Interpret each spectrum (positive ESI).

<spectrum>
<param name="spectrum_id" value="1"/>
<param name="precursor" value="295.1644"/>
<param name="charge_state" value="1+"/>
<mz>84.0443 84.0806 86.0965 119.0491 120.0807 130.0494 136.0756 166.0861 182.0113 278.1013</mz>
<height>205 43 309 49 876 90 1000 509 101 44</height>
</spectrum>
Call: [M+H]+ of C15H22N2O4. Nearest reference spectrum H-Tyr-Leu-OH, CC(C)CC(NC(=O)C(N)Cc1ccc(O)cc1)C(=O)O; the fit is partial, so an isomer is as likely. Belongs to Organic acids and derivatives > Carboxylic acids and derivatives. RT 91 s.
Peak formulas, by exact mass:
m/z 166.0861 C9H12NO2+ (loss of C6H11NO2)
m/z 136.0756 C8H10NO+ (loss of C7H13NO3)
m/z 120.0807 C8H10N+ (loss of C7H13NO4)
m/z 119.0491 C8H7O+ (loss of C7H16N2O3)
m/z 86.0965 C5H12N+
m/z 84.0806 C5H10N+
m/z 84.0443 C4H6NO+

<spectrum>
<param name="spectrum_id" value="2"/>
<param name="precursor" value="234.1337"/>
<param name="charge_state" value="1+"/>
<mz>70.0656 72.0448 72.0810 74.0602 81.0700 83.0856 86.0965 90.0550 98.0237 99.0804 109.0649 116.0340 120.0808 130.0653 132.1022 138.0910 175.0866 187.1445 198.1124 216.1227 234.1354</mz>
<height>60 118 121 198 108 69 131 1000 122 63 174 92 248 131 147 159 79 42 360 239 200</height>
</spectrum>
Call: Ion C10H20NO5+, likely [M+H]+ of C10H19NO5; structure open. RT 68 s.
Peak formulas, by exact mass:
m/z 234.1354 precursor
m/z 216.1227 C10H18NO4+ (loss of H2O)
m/z 198.1124 C10H16NO3+ (loss of 2 H2O)
m/z 138.0910 C8H12NO+ (loss of C2H8O4)
m/z 132.1022 C6H14NO2+ (loss of C4H6O3)
m/z 130.0653 C9H8N+ (loss of CH12O5)
m/z 120.0808 C8H10N+ (loss of C2H10O5)
m/z 116.0340 C4H6NO3+ (loss of C6H14O2)
m/z 109.0649 C7H9O+ (loss of C3H11NO4)
m/z 99.0804 C6H11O+ (loss of C4H9NO4)
m/z 98.0237 C4H4NO2+ (loss of C6H16O3)
m/z 90.0550 C3H8NO2+ (loss of C7H12O3)
m/z 86.0965 C5H12N+ (loss of C5H8O5)
m/z 83.0856 C6H11+ (loss of C4H9NO5)
m/z 81.0700 C6H9+ (loss of C4H11NO5)
m/z 74.0602 C3H8NO+ (loss of C7H12O4)
m/z 72.0810 C4H10N+ (loss of C6H10O5)
m/z 72.0448 C3H6NO+ (loss of C7H14O4)
m/z 70.0656 C4H8N+ (loss of C6H12O5)
Possible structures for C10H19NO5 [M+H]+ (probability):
CC(O)C(C)(C)C(O)C(=O)NCCC(=O)O, p=0.20
CCC(C)(CO)C(O)C(=O)NCCC(=O)O (in silico), p=0.10
CC(C)(CCO)C(O)C(=O)NCCC(=O)O, p=0.03
something else, p=0.67

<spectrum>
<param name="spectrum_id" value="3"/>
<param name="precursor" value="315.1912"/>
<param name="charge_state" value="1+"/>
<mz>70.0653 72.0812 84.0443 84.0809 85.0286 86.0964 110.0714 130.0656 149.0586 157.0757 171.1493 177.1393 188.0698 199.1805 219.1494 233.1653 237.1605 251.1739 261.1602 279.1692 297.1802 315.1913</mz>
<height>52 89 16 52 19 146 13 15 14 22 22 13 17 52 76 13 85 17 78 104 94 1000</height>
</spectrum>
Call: The ion is C15H27N2O5+. RT 112 s.
Peak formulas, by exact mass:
m/z 315.1913 precursor
m/z 297.1802 C15H25N2O4+ (loss of H2O)
m/z 279.1692 C15H23N2O3+ (loss of 2 H2O)
m/z 261.1602 C15H21N2O2+ (loss of 3 H2O)
m/z 237.1605 C13H21N2O2+ (loss of C2H6O3)
m/z 233.1653 C14H21N2O+ (loss of CH6O4)
m/z 219.1494 C13H19N2O+ (loss of C2H8O4)
m/z 199.1805 C11H23N2O+ (loss of C4H4O4)
m/z 177.1393 C11H17N2+ (loss of C4H10O5)
m/z 171.1493 C9H19N2O+ (loss of C6H8O4)
m/z 157.0757 C10H9N2+ (loss of C5H18O5)
m/z 130.0656 C9H8N+ (loss of C6H19NO5)
m/z 86.0964 C5H12N+
m/z 85.0286 C4H5O2+
m/z 84.0809 C5H10N+
m/z 84.0443 C4H6NO+
m/z 72.0812 C4H10N+
m/z 70.0653 C4H8N+

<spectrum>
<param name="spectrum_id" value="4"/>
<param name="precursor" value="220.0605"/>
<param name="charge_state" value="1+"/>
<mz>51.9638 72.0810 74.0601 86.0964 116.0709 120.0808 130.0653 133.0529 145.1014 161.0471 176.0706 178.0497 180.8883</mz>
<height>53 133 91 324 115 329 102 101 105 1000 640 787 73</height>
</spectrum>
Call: The ion is C11H10NO4+. RT 83 s.
Peak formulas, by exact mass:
m/z 178.0497 C9H8NO3+ (loss of C2H2O)
m/z 176.0706 C10H10NO2+ (loss of CO2)
m/z 161.0471 C9H7NO2+•
m/z 133.0529 C8H7NO+•
m/z 130.0653 C9H8N+ (loss of C2H2O4)
m/z 120.0808 C8H10N+ (loss of C3O4)

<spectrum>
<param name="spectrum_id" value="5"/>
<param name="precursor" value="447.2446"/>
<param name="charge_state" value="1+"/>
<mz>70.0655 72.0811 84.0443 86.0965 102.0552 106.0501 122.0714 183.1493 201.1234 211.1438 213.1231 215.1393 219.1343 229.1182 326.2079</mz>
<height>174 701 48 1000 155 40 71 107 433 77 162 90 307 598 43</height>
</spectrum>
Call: Ion C19H35N4O8+, likely [M+H]+ of C19H34N4O8; structure open. Class: Polypeptides. RT 70 s.
Peak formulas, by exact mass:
m/z 326.2079 C16H28N3O4+ (loss of C3H7NO4)
m/z 229.1182 C10H17N2O4+
m/z 219.1343 C9H19N2O4+
m/z 215.1393 C10H19N2O3+
m/z 213.1231 C10H17N2O3+
m/z 211.1438 C11H19N2O2+
m/z 201.1234 C9H17N2O3+
m/z 183.1493 C10H19N2O+
m/z 122.0714 C6H8N3+
m/z 106.0501 C3H8NO3+
m/z 102.0552 C4H8NO2+
m/z 86.0965 C5H12N+
m/z 84.0443 C4H6NO+
m/z 72.0811 C4H10N+
m/z 70.0655 C4H8N+
Possible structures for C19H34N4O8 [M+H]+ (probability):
CCC(C)C(NC(=O)C(CCC(=O)O)NC(=O)C(N)C(C)C)C(=O)NC(CO)C(=O)O (in silico), p=0.16
something else, p=0.84

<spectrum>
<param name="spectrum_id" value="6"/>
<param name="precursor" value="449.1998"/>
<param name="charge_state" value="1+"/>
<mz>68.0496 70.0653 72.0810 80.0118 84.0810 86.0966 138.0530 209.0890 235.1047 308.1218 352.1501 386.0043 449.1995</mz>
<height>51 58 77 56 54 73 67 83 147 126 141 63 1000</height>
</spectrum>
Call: Ion C19H30N4NaO7+, likely [M+Na]+ of C19H30N4O7; structure open. RT 92 s.
Peak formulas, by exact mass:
m/z 449.1995 precursor
m/z 352.1501 C16H22N3O6+ (loss of C3H8NNaO)
m/z 308.1218 C12H19N3NaO5+ (loss of C7H11NO2)
m/z 235.1047 C10H16N2NaO3+
m/z 209.0890 C8H14N2NaO3+
m/z 138.0530 C5H9NNaO2+
m/z 86.0966 C5H12N+
m/z 84.0810 C5H10N+
m/z 72.0810 C4H10N+
m/z 70.0653 C4H8N+
m/z 68.0496 C4H6N+

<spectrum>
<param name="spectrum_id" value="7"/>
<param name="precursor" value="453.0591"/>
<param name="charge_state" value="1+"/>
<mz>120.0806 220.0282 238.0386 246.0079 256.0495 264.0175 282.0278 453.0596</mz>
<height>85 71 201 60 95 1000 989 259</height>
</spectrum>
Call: No annotation. RT 94 s.

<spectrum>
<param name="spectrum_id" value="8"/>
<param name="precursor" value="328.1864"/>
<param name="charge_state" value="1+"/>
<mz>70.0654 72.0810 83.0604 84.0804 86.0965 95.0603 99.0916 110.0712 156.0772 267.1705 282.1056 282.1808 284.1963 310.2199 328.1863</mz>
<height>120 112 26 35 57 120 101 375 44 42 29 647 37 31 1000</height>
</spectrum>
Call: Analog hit: a known compound | CCCCCCCCC(=O)NC(Cc1c[nH]cn1)C(=O)O | [M+H]+ | delta +31.9898 | +O2. Formula C15H25N3O5, [M+H]+. The link is tentative. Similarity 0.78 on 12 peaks. RT 74 s.
Peak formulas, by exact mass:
m/z 328.1863 precursor
m/z 284.1963 C14H26N3O3+ (loss of CO2)
m/z 282.1808 C14H24N3O3+ (loss of CH2O2)
m/z 267.1705 C14H23N2O3+ (loss of CH3NO2)
m/z 156.0772 C6H10N3O2+ (loss of C9H16O3)
m/z 110.0712 C5H8N3+
m/z 95.0603 C5H7N2+
m/z 86.0965 C5H12N+
m/z 84.0804 C5H10N+
m/z 83.0604 C4H7N2+
m/z 72.0810 C4H10N+
m/z 70.0654 C4H8N+

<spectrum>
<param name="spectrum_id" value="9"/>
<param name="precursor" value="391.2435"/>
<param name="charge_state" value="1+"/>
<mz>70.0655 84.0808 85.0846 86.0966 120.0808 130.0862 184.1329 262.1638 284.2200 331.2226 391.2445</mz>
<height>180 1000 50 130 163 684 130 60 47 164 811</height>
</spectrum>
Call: Ion C18H35N2O7+, likely [M+H]+ of C18H34N2O7; structure open. Class: Carboxylic acids and derivatives. RT 114 s.
Peak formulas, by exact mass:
m/z 391.2445 precursor
m/z 331.2226 C16H31N2O5+ (loss of C2H4O2)
m/z 262.1638 C12H24NO5+ (loss of C6H11NO2)
m/z 184.1329 C10H18NO2+
m/z 130.0862 C6H12NO2+
m/z 120.0808 C8H10N+
m/z 86.0966 C5H12N+
m/z 84.0808 C5H10N+
m/z 70.0655 C4H8N+

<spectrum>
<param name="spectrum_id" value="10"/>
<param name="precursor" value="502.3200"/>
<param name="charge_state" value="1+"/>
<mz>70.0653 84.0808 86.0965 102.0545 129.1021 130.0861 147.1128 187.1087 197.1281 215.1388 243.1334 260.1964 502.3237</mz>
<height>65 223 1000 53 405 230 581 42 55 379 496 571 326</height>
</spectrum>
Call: The ion is C23H44N5O7+. Class: Polypeptides. RT 99 s.
Peak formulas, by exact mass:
m/z 502.3237 precursor
m/z 260.1964 C12H26N3O3+
m/z 243.1334 C11H19N2O4+
m/z 215.1388 C10H19N2O3+
m/z 197.1281 C10H17N2O2+
m/z 147.1128 C6H15N2O2+
m/z 130.0861 C6H12NO2+
m/z 129.1021 C6H13N2O+
m/z 102.0545 C4H8NO2+
m/z 86.0965 C5H12N+
m/z 84.0808 C5H10N+
m/z 70.0653 C4H8N+

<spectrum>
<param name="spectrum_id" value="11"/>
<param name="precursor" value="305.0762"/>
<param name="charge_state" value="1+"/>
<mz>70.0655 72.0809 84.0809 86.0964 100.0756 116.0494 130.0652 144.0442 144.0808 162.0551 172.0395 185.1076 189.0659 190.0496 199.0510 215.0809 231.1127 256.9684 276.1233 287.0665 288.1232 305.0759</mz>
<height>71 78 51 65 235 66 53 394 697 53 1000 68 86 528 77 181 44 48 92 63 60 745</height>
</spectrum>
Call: Ion C14H13N2O6+, likely [M+H]+ of C14H12N2O6; structure open. Class: Carboxylic acids and derivatives. RT 81 s.
Peak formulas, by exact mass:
m/z 305.0759 precursor
m/z 287.0665 C14H11N2O5+ (loss of H2O)
m/z 215.0809 C12H11N2O2+ (loss of C2H2O4)
m/z 199.0510 C11H7N2O2+ (loss of C3H6O4)
m/z 190.0496 C10H8NO3+ (loss of C4H5NO3)
m/z 189.0659 C10H9N2O2+ (loss of C4H4O4)
m/z 172.0395 C10H6NO2+ (loss of C4H7NO4)
m/z 162.0551 C9H8NO2+ (loss of C5H5NO4)
m/z 144.0808 C10H10N+ (loss of C4H3NO6)
m/z 144.0442 C9H6NO+ (loss of C5H7NO5)
m/z 130.0652 C9H8N+ (loss of C5H5NO6)
m/z 116.0494 C8H6N+ (loss of C6H7NO6)
m/z 70.0655 C4H8N+
Possible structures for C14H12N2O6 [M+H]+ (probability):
2-(2-oxo-1,2-dihydroquinoline-4-carboxamido)succinic acid, O=C(O)CC(NC(=O)c1cc(O)nc2ccccc12)C(=O)O, p=0.28
something else, p=0.72

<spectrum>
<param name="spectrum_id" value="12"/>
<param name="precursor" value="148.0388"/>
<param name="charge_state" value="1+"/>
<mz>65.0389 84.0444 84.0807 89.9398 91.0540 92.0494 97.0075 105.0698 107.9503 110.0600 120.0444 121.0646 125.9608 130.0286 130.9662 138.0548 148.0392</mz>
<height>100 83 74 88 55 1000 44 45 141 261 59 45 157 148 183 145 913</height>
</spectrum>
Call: The ion is C8H6NO2+. RT 105 s.
Peak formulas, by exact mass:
m/z 148.0392 precursor
m/z 120.0444 C7H6NO+ (loss of CO)
m/z 92.0494 C6H6N+ (loss of C2O2)
m/z 65.0389 C5H5+ (loss of C3HNO2)
Possible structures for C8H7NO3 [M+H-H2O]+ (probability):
Formylanthranilic acid, O=CNc1ccccc1C(=O)O, p=0.24
Isatinic acid, Nc1ccccc1C(=O)C(=O)O, p=0.03
something else, p=0.73

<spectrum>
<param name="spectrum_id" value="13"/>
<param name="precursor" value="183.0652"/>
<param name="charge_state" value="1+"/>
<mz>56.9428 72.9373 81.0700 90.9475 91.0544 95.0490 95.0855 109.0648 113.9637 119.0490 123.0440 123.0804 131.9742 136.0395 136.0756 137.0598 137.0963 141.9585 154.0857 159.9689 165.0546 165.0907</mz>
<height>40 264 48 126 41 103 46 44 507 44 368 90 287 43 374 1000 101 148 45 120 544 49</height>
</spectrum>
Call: Ion C9H11O4+, likely [M+H]+ of C9H10O4; structure open. RT 68 s.
Peak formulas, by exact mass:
m/z 165.0546 C9H9O3+ (loss of H2O)
m/z 137.0598 C8H9O2+ (loss of CH2O2)
m/z 123.0440 C7H7O2+ (loss of C2H4O2)
m/z 119.0490 C8H7O+ (loss of CH2O2 + H2O)
m/z 109.0648 C7H9O+ (loss of C2H2O3)
m/z 95.0855 C7H11+ (loss of C2O4)
m/z 95.0490 C6H7O+ (loss of C3H4O3)
m/z 91.0544 C7H7+ (loss of C2H4O4)
m/z 81.0700 C6H9+ (loss of C3H2O4)
Possible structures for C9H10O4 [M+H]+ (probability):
Hydroxyphenyllactic acid, O=C(O)C(O)Cc1ccc(O)cc1, p=0.11
3,5-Dihydroxyphenylpropionoic acid, O=C(O)CCc1cc(O)cc(O)c1, p=0.08
O=C(O)CCc1ccc(O)cc1O, p=0.06
Dihydrocaffeic acid, O=C(O)CCc1ccc(O)c(O)c1, p=0.05
Dictyofuran A, Cc1cc2c(o1)CC(O)C(O)C2=O, p=0.04
something else, p=0.66

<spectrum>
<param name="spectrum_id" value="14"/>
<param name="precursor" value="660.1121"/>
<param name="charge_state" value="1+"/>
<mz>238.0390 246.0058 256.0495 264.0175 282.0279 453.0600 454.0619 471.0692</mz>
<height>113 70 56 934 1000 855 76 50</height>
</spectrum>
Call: No confident match or formula. RT 98 s.

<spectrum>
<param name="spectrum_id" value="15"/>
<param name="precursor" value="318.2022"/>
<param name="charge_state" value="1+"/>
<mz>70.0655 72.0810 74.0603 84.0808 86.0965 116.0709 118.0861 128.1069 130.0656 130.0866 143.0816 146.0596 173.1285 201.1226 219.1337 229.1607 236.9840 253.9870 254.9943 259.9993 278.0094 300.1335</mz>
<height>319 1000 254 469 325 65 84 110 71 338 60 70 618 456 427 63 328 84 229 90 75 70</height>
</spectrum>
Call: Ion C14H28N3O5+, likely [M+H]+ of C14H27N3O5; structure open. RT 74 s.
Peak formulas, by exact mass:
m/z 219.1337 C9H19N2O4+ (loss of C5H9NO)
m/z 201.1226 C9H17N2O3+ (loss of C5H11NO2)
m/z 173.1285 C8H17N2O2+ (loss of C6H11NO3)
m/z 146.0596 C9H8NO+ (loss of C5H20N2O4)
m/z 143.0816 C6H11N2O2+ (loss of C8H17NO3)
m/z 130.0866 C6H12NO2+ (loss of C8H16N2O3)
m/z 130.0656 C9H8N+ (loss of C5H20N2O5)
m/z 128.1069 C7H14NO+ (loss of C7H14N2O4)
m/z 118.0861 C5H12NO2+
m/z 116.0709 C5H10NO2+
m/z 86.0965 C5H12N+
m/z 84.0808 C5H10N+
m/z 74.0603 C3H8NO+
m/z 72.0810 C4H10N+
m/z 70.0655 C4H8N+
Possible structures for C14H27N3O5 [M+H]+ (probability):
Val-Thr-Val, CC(C)C(N)C(=O)NC(C(=O)NC(C(=O)O)C(C)C)C(C)O, p=0.49
something else, p=0.51

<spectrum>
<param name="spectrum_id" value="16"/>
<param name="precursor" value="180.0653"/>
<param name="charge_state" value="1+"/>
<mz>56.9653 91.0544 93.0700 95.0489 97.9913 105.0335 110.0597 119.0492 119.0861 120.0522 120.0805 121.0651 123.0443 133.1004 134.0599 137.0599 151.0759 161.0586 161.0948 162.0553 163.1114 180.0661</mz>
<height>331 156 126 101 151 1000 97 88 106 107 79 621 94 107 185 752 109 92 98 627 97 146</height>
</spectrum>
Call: Ion C9H10NO3+, likely [M+H]+ of C9H9NO3; structure open. RT 108 s.
Peak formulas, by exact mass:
m/z 180.0661 precursor
m/z 162.0553 C9H8NO2+ (loss of H2O)
m/z 137.0599 C8H9O2+ (loss of HNCO)
m/z 134.0599 C8H8NO+ (loss of CH2O2)
m/z 123.0443 C7H7O2+ (loss of C2H3NO)
m/z 121.0651 C8H9O+ (loss of CHNO2)
m/z 119.0492 C8H7O+ (loss of CH3NO2)
m/z 110.0597 C6H8NO+ (loss of C3H2O2)
m/z 105.0335 C7H5O+ (loss of C2H5NO2)
m/z 95.0489 C6H7O+ (loss of C3H3NO2)
m/z 93.0700 C7H9+ (loss of C2HNO3)
m/z 91.0544 C7H7+ (loss of C2H3NO3)
Possible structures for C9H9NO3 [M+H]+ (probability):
Hippuric acid, O=C(O)CNC(=O)c1ccccc1, p=0.43
something else, p=0.57

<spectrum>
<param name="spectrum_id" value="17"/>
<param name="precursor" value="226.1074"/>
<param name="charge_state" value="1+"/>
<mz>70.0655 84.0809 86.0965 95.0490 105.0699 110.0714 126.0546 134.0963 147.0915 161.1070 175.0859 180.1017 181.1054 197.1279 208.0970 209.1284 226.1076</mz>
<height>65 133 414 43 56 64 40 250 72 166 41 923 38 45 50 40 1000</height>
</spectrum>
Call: Ion C11H16NO4+, likely [M+H]+ of C11H15NO4; structure open. Class: Carboxylic acids and derivatives. RT 73 s.
Peak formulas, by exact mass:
m/z 226.1076 precursor
m/z 208.0970 C11H14NO3+ (loss of H2O)
m/z 180.1017 C10H14NO2+ (loss of CH2O2)
m/z 134.0963 C9H12N+ (loss of C2H4O4)
m/z 126.0546 C6H8NO2+ (loss of C5H8O2)
m/z 105.0699 C8H9+ (loss of C3H7NO4)
m/z 95.0490 C6H7O+ (loss of C5H9NO3)
m/z 86.0965 C5H12N+ (loss of C6H4O4)
m/z 84.0809 C5H10N+ (loss of C6H6O4)
m/z 70.0655 C4H8N+ (loss of C7H8O4)

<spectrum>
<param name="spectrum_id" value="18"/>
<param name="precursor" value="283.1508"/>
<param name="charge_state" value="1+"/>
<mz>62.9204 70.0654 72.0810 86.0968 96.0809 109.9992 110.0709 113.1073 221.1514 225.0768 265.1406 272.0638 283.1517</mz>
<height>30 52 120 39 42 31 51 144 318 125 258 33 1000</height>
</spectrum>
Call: Ion C11H19N6O3+; neutral C11H18N6O3, RDBE 6; structure open. RT 90 s.
Peak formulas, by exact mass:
m/z 283.1517 precursor
m/z 265.1406 C11H17N6O2+ (loss of H2O)
m/z 221.1514 C10H17N6+ (loss of CH2O3)
m/z 113.1073 C6H13N2+ (loss of C5H6N4O3)
m/z 110.0709 C5H8N3+ (loss of C6H11N3O3)
m/z 109.9992 C3N3O2+ (loss of C8H19N3O)
m/z 96.0809 C6H10N+ (loss of C5H9N5O3)
m/z 86.0968 C5H12N+ (loss of C6H7N5O3)
m/z 72.0810 C4H10N+
m/z 70.0654 C4H8N+

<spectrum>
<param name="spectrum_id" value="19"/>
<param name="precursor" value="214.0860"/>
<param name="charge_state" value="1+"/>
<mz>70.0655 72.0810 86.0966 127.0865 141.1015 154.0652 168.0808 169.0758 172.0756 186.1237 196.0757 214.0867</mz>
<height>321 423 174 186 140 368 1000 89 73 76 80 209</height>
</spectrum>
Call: The ion is C13H12NO2+. RT 114 s.
Peak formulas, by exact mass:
m/z 214.0867 precursor
m/z 196.0757 C13H10NO+ (loss of H2O)
m/z 172.0756 C11H10NO+ (loss of C2H2O)
m/z 168.0808 C12H10N+ (loss of CH2O2)
m/z 154.0652 C11H8N+ (loss of C2H4O2)
Possible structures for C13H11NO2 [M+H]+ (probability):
balazipone, CC(=O)C(=Cc1cccc(C#N)c1)C(C)=O, p=0.35
5-(1H-indol-3-yl)penta-2,4-dienoic acid, O=C(O)C=CC=Cc1c[nH]c2ccccc12, p=0.06
something else, p=0.59

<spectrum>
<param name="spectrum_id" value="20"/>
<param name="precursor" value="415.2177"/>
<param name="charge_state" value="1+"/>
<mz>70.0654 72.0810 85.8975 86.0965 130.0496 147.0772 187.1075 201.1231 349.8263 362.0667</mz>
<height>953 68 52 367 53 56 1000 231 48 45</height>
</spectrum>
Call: Ion C18H31N4O7+, likely [M+H]+ of C18H30N4O7; structure open. RT 87 s.
Peak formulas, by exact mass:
m/z 201.1231 C9H17N2O3+
m/z 187.1075 C8H15N2O3+
m/z 147.0772 C5H11N2O3+
m/z 130.0496 C5H8NO3+
m/z 86.0965 C5H12N+
m/z 72.0810 C4H10N+
m/z 70.0654 C4H8N+

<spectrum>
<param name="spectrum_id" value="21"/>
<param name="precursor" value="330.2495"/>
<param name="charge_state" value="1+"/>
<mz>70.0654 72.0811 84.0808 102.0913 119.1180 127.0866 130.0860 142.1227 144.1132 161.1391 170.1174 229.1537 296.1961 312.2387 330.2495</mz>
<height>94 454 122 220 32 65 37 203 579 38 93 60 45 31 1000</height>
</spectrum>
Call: Tentative composition C15H32N5O3+. Class: Carboxylic acids and derivatives. RT 91 s.
Peak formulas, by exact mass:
m/z 330.2495 precursor
m/z 312.2387 C15H30N5O2+ (loss of H2O)
m/z 229.1537 C11H21N2O3+ (loss of C4H11N3)
m/z 170.1174 C9H16NO2+ (loss of C6H16N4O)
m/z 161.1391 C6H17N4O+ (loss of C9H15NO2)
m/z 144.1132 C6H14N3O+ (loss of C9H18N2O2)
m/z 142.1227 C8H16NO+ (loss of C7H16N4O2)
m/z 130.0860 C6H12NO2+
m/z 127.0866 C6H11N2O+
m/z 119.1180 C5H15N2O+
m/z 102.0913 C5H12NO+
m/z 84.0808 C5H10N+
m/z 72.0811 C4H10N+
m/z 70.0654 C4H8N+

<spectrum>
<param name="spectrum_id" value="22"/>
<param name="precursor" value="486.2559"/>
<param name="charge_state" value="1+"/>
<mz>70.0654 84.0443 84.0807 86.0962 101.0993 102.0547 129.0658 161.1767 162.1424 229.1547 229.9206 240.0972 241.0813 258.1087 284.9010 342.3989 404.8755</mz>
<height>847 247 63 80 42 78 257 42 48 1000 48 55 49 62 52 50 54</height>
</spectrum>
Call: Ion C21H36N5O8+, likely [M+H]+ of C21H35N5O8; structure open. RT 93 s.
Peak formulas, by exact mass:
m/z 258.1087 C10H16N3O5+
m/z 241.0813 C10H13N2O5+
m/z 240.0972 C10H14N3O4+
m/z 229.1547 C11H21N2O3+
m/z 161.1767 C7H21N4+
m/z 129.0658 C5H9N2O2+
m/z 102.0547 C4H8NO2+
m/z 86.0962 C5H12N+
m/z 84.0807 C5H10N+
m/z 84.0443 C4H6NO+
m/z 70.0654 C4H8N+
Possible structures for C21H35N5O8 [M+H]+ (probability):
CC(C)CC(NC(=O)C1CCCN1C(=O)C(CCC(N)=O)NC(=O)C(N)CCC(=O)O)C(=O)O (in silico), p=0.06
CCC(C)C(NC(=O)C1CCCN1C(=O)C(CCC(N)=O)NC(=O)C(N)CCC(=O)O)C(=O)O (in silico), p=0.05
something else, p=0.89

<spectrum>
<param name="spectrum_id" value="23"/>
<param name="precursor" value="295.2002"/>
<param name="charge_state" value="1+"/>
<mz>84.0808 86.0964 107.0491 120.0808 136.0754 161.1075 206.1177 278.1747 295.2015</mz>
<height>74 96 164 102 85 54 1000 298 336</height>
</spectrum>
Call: The ion is C16H27N2O3+. RT 106 s.
Peak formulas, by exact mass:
m/z 295.2015 precursor
m/z 278.1747 C16H24NO3+ (loss of NH3)
m/z 206.1177 C12H16NO2+ (loss of C4H11NO)
m/z 161.1075 C10H13N2+ (loss of C6H14O3)
m/z 136.0754 C8H10NO+ (loss of C8H17NO2)
m/z 120.0808 C8H10N+ (loss of C8H17NO3)
m/z 107.0491 C7H7O+ (loss of C9H20N2O2)
m/z 86.0964 C5H12N+
m/z 84.0808 C5H10N+

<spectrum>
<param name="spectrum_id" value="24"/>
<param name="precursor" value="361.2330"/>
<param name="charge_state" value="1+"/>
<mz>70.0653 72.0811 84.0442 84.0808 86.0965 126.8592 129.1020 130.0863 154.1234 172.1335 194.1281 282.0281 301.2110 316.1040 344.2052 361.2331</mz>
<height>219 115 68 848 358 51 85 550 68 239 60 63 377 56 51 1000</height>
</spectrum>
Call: Ion C17H33N2O6+, likely [M+H]+ of C17H32N2O6; structure open. Class: Carboxylic acids and derivatives. RT 109 s.
Peak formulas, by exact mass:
m/z 361.2331 precursor
m/z 344.2052 C17H30NO6+ (loss of NH3)
m/z 301.2110 C15H29N2O4+ (loss of C2H4O2)
m/z 172.1335 C9H18NO2+ (loss of C8H15NO4)
m/z 154.1234 C9H16NO+
m/z 130.0863 C6H12NO2+
m/z 129.1020 C6H13N2O+
m/z 86.0965 C5H12N+
m/z 84.0808 C5H10N+
m/z 84.0442 C4H6NO+
m/z 72.0811 C4H10N+
m/z 70.0653 C4H8N+

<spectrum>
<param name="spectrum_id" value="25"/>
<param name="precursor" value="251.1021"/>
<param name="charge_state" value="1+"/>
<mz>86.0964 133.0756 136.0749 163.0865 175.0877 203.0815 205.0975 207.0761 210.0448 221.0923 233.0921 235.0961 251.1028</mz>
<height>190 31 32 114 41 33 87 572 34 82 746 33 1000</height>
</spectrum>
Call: The ion is C12H15N2O4+. RT 92 s.
Peak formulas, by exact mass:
m/z 251.1028 precursor
m/z 233.0921 C12H13N2O3+ (loss of H2O)
m/z 221.0923 C11H13N2O3+ (loss of CH2O)
m/z 207.0761 C10H11N2O3+ (loss of C2H4O)
m/z 205.0975 C11H13N2O2+ (loss of CH2O2)
m/z 203.0815 C11H11N2O2+ (loss of CH4O2)
m/z 163.0865 C9H11N2O+ (loss of C3H4O3)
m/z 136.0749 C8H10NO+ (loss of C4H5NO3)
m/z 133.0756 C8H9N2+ (loss of C4H6O4)

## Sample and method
Organism: Homo sapiens
Instrument: Q Exactive
Preparation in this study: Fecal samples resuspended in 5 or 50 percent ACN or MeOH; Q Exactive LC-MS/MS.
Run details: extract: 50% methanol; material: feces
Project: Fecal characterization test dataset
